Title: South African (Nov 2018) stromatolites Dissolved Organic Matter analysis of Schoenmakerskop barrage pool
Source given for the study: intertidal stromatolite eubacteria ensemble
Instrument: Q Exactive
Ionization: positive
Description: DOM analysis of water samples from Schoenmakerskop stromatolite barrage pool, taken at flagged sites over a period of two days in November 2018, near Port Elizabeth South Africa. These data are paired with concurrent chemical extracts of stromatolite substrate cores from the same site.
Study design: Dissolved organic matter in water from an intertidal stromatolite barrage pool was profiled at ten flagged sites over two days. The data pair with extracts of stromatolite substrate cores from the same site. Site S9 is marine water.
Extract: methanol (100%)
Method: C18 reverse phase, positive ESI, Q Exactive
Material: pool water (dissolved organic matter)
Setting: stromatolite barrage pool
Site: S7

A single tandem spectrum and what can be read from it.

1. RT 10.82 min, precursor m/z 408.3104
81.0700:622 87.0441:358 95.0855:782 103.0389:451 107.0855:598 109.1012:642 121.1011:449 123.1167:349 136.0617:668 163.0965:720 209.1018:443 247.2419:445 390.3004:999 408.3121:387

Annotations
1 (408.3104): Ion formula C24H42NO4+; adduct and structure open. Estimated probability 0.99.
Assigned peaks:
- m/z 81.0700 C6H9+
- m/z 87.0441 C4H7O2+
- m/z 95.0855 C7H11+
- m/z 103.0389 C4H7O3+
- m/z 107.0855 C8H11+
- m/z 109.1012 C8H13+
- m/z 123.1167 C9H15+
- m/z 163.0965 C7H15O4+
- m/z 247.2419 C18H31+
- m/z 390.3004 C24H40NO3+ loss of H2O
- m/z 408.3121 C24H42NO4+ (precursor)
